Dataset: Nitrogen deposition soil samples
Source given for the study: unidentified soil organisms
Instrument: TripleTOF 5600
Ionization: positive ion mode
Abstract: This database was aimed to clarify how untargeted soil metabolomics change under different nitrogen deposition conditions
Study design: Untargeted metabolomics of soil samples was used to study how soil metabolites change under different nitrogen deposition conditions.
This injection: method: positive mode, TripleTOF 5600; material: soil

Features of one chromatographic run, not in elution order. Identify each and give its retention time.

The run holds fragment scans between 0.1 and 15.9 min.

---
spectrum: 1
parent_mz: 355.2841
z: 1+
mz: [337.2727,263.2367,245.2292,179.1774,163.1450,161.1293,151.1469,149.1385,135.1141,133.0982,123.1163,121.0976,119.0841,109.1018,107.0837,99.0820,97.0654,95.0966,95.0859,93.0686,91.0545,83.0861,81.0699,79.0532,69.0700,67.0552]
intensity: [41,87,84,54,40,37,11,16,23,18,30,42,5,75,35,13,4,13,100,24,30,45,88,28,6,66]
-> Level 3: C21H38O4 | [M+H]+ | MG 18:2 or isomer. Elutes at 8.50 min.
Annotated peaks: 337.2727 C21H37O3+ loss of H2O; 263.2367 C18H31O+ loss of C3H8O3; 151.1469 C11H19+; 123.1163 C9H15+; 119.0841 C9H11+; 109.1018 C8H13+; 99.0820 C6H11O+; 97.0654 C6H9O+; 95.0859 C7H11+; 93.0686 C7H9+; 91.0545 C7H7+; 83.0861 C6H11+; 81.0699 C6H9+; 79.0532 C6H7+

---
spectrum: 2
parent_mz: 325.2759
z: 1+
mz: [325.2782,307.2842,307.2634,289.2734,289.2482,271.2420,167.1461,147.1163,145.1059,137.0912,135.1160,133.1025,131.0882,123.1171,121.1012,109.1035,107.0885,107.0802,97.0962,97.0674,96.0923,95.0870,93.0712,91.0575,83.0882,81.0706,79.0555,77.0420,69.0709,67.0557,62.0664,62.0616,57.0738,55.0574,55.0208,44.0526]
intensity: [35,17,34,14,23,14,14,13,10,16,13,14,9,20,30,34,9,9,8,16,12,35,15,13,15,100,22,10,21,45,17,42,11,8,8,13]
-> Composition C20H37O3+; not identified further. Elutes at 8.22 min.
Annotated peaks: 307.2634 C20H35O2+ loss of H2O; 271.2420 C20H31+ loss of 3 H2O; 147.1163 C11H15+ loss of C9H22O3; 135.1160 C10H15+ loss of C10H22O3; 133.1025 C10H13+ loss of C10H24O3; 123.1171 C9H15+; 121.1012 C9H13+; 95.0870 C7H11+; 93.0712 C7H9+; 81.0706 C6H9+; 79.0555 C6H7+; 69.0709 C5H9+; 67.0557 C5H7+

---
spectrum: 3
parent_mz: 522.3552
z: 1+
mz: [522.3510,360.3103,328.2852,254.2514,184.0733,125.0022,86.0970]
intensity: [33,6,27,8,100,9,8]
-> Composition C26H53NO7P+; not identified further. Likely class: Glycerophospholipids. Elutes at 8.11 min.
Annotated peaks: 522.3510 C26H53NO7P+ (precursor); 360.3103 C20H42NO4+ loss of C6H11O3P; 328.2852 C19H38NO3+ loss of C7H15O4P; 184.0733 C5H15NO4P+; 86.0970 C5H12N+

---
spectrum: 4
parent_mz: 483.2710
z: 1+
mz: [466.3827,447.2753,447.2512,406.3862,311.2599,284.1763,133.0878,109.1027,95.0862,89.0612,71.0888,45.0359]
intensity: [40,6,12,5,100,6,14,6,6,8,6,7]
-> Likely formula C22H43O9P ([M+H]+, ion C22H44O9P+). Elutes at 7.89 min.
Annotated peaks: 447.2512 C22H40O7P+ loss of 2 H2O; 311.2599 C19H35O3+ loss of C3H9O6P; 109.1027 C8H13+; 95.0862 C7H11+; 89.0612 C4H9O2+

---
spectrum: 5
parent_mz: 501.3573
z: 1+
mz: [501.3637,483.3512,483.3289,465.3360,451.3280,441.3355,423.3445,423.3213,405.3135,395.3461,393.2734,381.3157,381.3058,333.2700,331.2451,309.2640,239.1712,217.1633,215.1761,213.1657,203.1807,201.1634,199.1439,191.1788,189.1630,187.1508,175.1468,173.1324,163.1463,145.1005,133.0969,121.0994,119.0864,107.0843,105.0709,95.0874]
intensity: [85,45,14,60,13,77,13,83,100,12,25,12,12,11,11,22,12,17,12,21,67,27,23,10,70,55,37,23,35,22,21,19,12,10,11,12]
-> Composition C31H49O5+; not identified further. Elutes at 8.33 min.
Annotated peaks: 501.3637 C31H49O5+ (precursor); 483.3512 C31H47O4+ loss of H2O; 465.3360 C31H45O3+ loss of 2 H2O; 441.3355 C29H45O3+ loss of C2H4O2; 405.3135 C29H41O+ loss of C2H8O4; 381.3157 C27H41O+ loss of C4H8O4; 331.2451 C18H35O5+ loss of C13H14; 213.1657 C16H21+; 203.1807 C15H23+; 201.1634 C15H21+; 191.1788 C14H23+; 189.1630 C14H21+; 175.1468 C13H19+; 173.1324 C13H17+; 145.1005 C11H13+; 119.0864 C9H11+; 107.0843 C8H11+; 105.0709 C8H9+

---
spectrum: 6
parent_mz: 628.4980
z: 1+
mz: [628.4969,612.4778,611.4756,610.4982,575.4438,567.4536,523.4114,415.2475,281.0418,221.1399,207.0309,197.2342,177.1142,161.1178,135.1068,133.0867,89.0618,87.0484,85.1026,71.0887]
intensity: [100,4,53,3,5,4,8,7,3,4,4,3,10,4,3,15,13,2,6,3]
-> Likely formula C32H66O10 ([M+NH4]+, ion C32H70NO10+). Elutes at 8.65 min.
Candidates for C32H66O10 [M+NH4]+, with the chance of each: CCCCCCCCCCCCCCOCCOCCOCCOCCOCCOCCOCCOCCOCCO, p=47%; not listed, p=53%
Annotated peaks: 628.4969 C32H70NO10+ (precursor); 611.4756 C32H67O10+ loss of NH3; 221.1399 C10H21O5+; 161.1178 C8H17O3+; 133.0867 C6H13O3+; 85.1026 C6H13+

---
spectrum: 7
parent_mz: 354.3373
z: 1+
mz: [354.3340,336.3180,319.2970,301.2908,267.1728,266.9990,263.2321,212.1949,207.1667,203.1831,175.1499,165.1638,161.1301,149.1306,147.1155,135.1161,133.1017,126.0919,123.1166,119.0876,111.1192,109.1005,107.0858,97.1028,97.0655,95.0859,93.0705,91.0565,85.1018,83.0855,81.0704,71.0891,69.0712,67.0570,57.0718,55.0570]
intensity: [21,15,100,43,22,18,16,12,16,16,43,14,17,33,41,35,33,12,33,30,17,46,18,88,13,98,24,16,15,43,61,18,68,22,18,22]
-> Composition C22H44NO2+; not identified further. Elutes at 8.67 min.
Annotated peaks: 354.3340 C22H44NO2+ (precursor); 319.2970 C22H39O+ loss of H2O + NH3; 301.2908 C22H37+ loss of 2 H2O + NH3; 175.1499 C13H19+ loss of C9H25NO2; 165.1638 C12H21+ loss of C10H23NO2; 147.1155 C11H15+; 135.1161 C10H15+; 133.1017 C10H13+; 126.0919 C7H12NO+; 123.1166 C9H15+; 109.1005 C8H13+; 107.0858 C8H11+; 97.1028 C7H13+; 97.0655 C6H9O+; 95.0859 C7H11+; 93.0705 C7H9+; 85.1018 C6H13+; 83.0855 C6H11+; 81.0704 C6H9+; 69.0712 C5H9+

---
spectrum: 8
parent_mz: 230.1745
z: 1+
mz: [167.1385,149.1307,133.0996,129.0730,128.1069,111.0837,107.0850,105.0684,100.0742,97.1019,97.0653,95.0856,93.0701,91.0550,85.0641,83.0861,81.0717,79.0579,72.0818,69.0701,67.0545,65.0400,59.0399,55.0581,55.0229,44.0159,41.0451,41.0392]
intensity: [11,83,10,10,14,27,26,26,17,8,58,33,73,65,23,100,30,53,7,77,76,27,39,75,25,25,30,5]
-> Composition C12H24NO3+; not identified further. Elutes at 7.81 min.
Annotated peaks: 133.0996 C10H13+ loss of C2H11NO3; 128.1069 C7H14NO+ loss of C5H10O2; 107.0850 C8H11+ loss of C4H13NO3; 105.0684 C8H9+ loss of C4H15NO3; 100.0742 C5H10NO+ loss of C7H14O2; 97.1019 C7H13+ loss of C5H11NO3; 97.0653 C6H9O+ loss of C6H15NO2; 95.0856 C7H11+ loss of C5H13NO3; 93.0701 C7H9+ loss of C5H15NO3; 91.0550 C7H7+ loss of C5H17NO3; 85.0641 C5H9O+ loss of C7H15NO2; 83.0861 C6H11+ loss of C6H13NO3; 72.0818 C4H10N+ loss of C8H14O3; 69.0701 C5H9+ loss of C7H15NO3; 67.0545 C5H7+ loss of C7H17NO3; 65.0400 C5H5+ loss of C7H19NO3; 41.0392 C3H5+ loss of C9H19NO3

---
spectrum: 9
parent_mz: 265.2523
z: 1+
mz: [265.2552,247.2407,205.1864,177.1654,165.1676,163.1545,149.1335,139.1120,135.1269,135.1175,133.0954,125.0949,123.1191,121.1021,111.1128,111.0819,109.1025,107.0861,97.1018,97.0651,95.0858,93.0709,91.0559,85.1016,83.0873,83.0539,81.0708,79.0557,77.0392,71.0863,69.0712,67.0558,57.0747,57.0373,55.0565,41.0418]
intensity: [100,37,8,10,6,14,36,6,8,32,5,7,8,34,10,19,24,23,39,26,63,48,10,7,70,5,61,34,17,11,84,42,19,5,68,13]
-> Composition C18H33O+; not identified further. Likely class: Fatty Acyls. Elutes at 8.78 min.
Annotated peaks: 265.2552 C18H33O+ (precursor); 247.2407 C18H31+ loss of H2O; 177.1654 C13H21+ loss of C5H12O; 149.1335 C11H17+ loss of C7H16O; 139.1120 C9H15O+ loss of C9H18; 135.1175 C10H15+ loss of C8H18O; 125.0949 C8H13O+ loss of C10H20; 121.1021 C9H13+ loss of C9H20O; 111.0819 C7H11O+ loss of C11H22; 109.1025 C8H13+ loss of C10H20O; 107.0861 C8H11+ loss of C10H22O; 97.1018 C7H13+ loss of C11H20O; 97.0651 C6H9O+ loss of C12H24; 95.0858 C7H11+ loss of C11H22O; 93.0709 C7H9+ loss of C11H24O; 91.0559 C7H7+ loss of C11H26O; 85.1016 C6H13+ loss of C12H20O; 83.0873 C6H11+ loss of C12H22O; 81.0708 C6H9+ loss of C12H24O; 79.0557 C6H7+ loss of C12H26O; 77.0392 C6H5+ loss of C12H28O; 71.0863 C5H11+ loss of C13H22O; 69.0712 C5H9+ loss of C13H24O; 67.0558 C5H7+ loss of C13H26O

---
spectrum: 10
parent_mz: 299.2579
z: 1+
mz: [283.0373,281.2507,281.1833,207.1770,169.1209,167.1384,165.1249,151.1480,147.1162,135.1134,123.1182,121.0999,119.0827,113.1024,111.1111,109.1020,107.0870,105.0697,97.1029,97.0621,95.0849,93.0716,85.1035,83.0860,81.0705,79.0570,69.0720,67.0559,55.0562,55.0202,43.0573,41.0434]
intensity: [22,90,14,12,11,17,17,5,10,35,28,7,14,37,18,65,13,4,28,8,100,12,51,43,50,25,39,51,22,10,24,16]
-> Composition C18H35O3+; not identified further. Likely class: Fatty Acyls. Elutes at 7.84 min.
Candidates for C18H34O3 [M+H]+, with the chance of each: FA 18:1+1O, CCCCCCCCC1OC1CCCCCCCC(=O)O, p=26%; not listed, p=74%
Annotated peaks: 281.2507 C18H33O2+ loss of H2O; 169.1209 C10H17O2+ loss of C8H18O; 151.1480 C11H19+ loss of C7H16O3; 147.1162 C11H15+ loss of C7H20O3; 123.1182 C9H15+ loss of C9H20O3; 121.0999 C9H13+ loss of C9H22O3; 109.1020 C8H13+ loss of C10H22O3; 107.0870 C8H11+ loss of C10H24O3; 105.0697 C8H9+ loss of C10H26O3; 97.1029 C7H13+; 95.0849 C7H11+; 93.0716 C7H9+; 83.0860 C6H11+; 81.0705 C6H9+; 67.0559 C5H7+

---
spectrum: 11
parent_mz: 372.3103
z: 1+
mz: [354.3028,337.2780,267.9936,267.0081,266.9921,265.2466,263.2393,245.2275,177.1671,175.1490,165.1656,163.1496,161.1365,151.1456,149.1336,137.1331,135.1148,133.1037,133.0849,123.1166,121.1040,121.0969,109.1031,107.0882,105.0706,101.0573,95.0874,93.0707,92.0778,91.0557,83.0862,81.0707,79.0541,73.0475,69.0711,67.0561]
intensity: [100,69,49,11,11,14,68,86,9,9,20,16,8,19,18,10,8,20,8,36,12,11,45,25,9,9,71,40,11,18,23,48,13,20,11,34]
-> Composition C21H42NO4+; not identified further. Elutes at 8.47 min.
Annotated peaks: 354.3028 C21H40NO3+ loss of H2O; 263.2393 C18H31O+ loss of C3H11NO3; 245.2275 C18H29+ loss of C3H13NO4; 175.1490 C13H19+ loss of C8H23NO4; 165.1656 C12H21+; 163.1496 C12H19+; 149.1336 C11H17+; 137.1331 C10H17+; 123.1166 C9H15+; 105.0706 C8H9+; 93.0707 C7H9+; 91.0557 C7H7+; 83.0862 C6H11+; 81.0707 C6H9+; 79.0541 C6H7+; 69.0711 C5H9+

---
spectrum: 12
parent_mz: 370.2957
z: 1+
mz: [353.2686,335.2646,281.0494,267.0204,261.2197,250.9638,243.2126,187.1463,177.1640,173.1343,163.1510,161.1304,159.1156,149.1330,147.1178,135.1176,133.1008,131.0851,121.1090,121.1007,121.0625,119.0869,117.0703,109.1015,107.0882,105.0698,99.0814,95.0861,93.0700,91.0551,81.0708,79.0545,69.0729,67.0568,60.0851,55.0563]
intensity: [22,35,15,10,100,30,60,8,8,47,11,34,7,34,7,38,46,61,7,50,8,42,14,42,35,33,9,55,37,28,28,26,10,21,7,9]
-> C21H36O4, [M+NH4]+: MG 18:3 or an isomer (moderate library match). (monoacylglycerol). Elutes at 8.07 min.
Annotated peaks: 261.2197 C18H29O+ loss of C3H11NO3; 243.2126 C18H27+ loss of C3H13NO4; 173.1343 C13H17+ loss of C8H23NO4; 159.1156 C12H15+; 149.1330 C11H17+; 147.1178 C11H15+; 135.1176 C10H15+; 133.1008 C10H13+; 131.0851 C10H11+; 121.1007 C9H13+; 119.0869 C9H11+; 117.0703 C9H9+; 109.1015 C8H13+; 105.0698 C8H9+; 95.0861 C7H11+; 93.0700 C7H9+; 91.0551 C7H7+; 81.0708 C6H9+; 79.0545 C6H7+

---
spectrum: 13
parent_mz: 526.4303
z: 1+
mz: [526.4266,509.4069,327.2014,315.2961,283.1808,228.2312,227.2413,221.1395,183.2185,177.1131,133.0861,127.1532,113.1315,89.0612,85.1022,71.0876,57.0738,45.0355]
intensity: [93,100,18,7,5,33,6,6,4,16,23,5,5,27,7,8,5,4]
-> Composition C27H60NO8+; not identified further. Likely class: Organooxygen compounds. Elutes at 7.95 min.
Annotated peaks: 526.4266 C27H60NO8+ (precursor); 509.4069 C27H57O8+ loss of NH3; 327.2014 C14H31O8+ loss of C13H29N; 228.2312 C14H30NO+; 113.1315 C8H17+; 85.1022 C6H13+

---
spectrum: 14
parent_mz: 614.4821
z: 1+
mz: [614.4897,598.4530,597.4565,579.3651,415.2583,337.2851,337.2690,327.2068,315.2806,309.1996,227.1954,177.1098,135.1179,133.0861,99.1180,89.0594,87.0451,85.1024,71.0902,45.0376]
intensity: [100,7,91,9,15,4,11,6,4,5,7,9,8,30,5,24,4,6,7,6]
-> Likely formula C31H64O10 ([M+NH4]+, ion C31H68NO10+). Likely class: Organooxygen compounds. Elutes at 7.80 min.
Candidates for C31H64O10 [M+NH4]+, with the chance of each: CCCCCCCCCCCCCOCCOCCOCCOCCOCCOCCOCCOCCOCCO, p=27%; CC(C)CCCCCCCCCCOCCOCCOCCOCCOCCOCCOCCOCCOCCO, p=8%; not listed, p=65%
Annotated peaks: 614.4897 C31H68NO10+ (precursor); 598.4530 C30H64NO10+ loss of CH4; 597.4565 C31H65O10+ loss of NH3; 415.2583 C18H39O10+ loss of C13H29N; 135.1179 C10H15+; 133.0861 C6H13O3+; 99.1180 C7H15+; 89.0594 C4H9O2+; 87.0451 C4H7O2+; 85.1024 C6H13+

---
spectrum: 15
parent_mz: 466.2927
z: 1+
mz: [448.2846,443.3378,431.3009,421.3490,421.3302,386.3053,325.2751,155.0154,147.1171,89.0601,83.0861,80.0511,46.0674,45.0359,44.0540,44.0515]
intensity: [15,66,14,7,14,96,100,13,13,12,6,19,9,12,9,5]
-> [M+H]+ of LPE 17:1, C22H44NO7P (rule-based lipid annotation). Elutes at 7.93 min.
Annotated peaks: 448.2846 C22H43NO6P+ loss of H2O; 325.2751 C20H37O3+ loss of C2H8NO4P; 147.1171 C11H15+; 89.0601 C4H9O2+; 83.0861 C6H11+; 80.0511 C5H6N+

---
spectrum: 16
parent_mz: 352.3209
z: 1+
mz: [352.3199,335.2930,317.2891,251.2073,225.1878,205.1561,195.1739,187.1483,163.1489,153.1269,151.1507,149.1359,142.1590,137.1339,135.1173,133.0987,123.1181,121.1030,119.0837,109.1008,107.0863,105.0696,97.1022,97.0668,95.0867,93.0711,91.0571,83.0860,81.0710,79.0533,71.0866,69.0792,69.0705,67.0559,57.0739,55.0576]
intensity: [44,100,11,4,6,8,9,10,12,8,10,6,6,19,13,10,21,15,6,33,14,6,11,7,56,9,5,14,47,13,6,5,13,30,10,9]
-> Likely formula C22H38O2 ([M+NH4]+, ion C22H42NO2+). Likely class: Fatty Acyls. Elutes at 8.22 min.
Annotated peaks: 352.3199 C22H42NO2+ (precursor); 335.2930 C22H39O2+ loss of NH3; 195.1739 C13H23O+ loss of C9H19NO; 187.1483 C14H19+ loss of C8H23NO2; 163.1489 C12H19+ loss of C10H23NO2; 153.1269 C10H17O+ loss of C12H25NO; 137.1339 C10H17+; 135.1173 C10H15+; 123.1181 C9H15+; 109.1008 C8H13+; 107.0863 C8H11+; 105.0696 C8H9+; 97.1022 C7H13+; 95.0867 C7H11+; 93.0711 C7H9+; 83.0860 C6H11+; 81.0710 C6H9+; 79.0533 C6H7+; 71.0866 C5H11+; 69.0705 C5H9+; 67.0559 C5H7+

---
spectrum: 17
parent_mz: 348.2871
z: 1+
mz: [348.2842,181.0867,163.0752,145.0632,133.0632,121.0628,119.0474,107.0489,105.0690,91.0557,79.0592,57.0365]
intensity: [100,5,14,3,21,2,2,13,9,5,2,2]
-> Composition C20H39NNaO2+; not identified further. This ion alone may not settle the call. Elutes at 8.12 min.
Annotated peaks: 348.2842 C20H39NNaO2+ (precursor); 133.0632 C7H10NaO+; 121.0628 C6H10NaO+; 119.0474 C6H8NaO+; 107.0489 C7H7O+; 91.0557 C7H7+
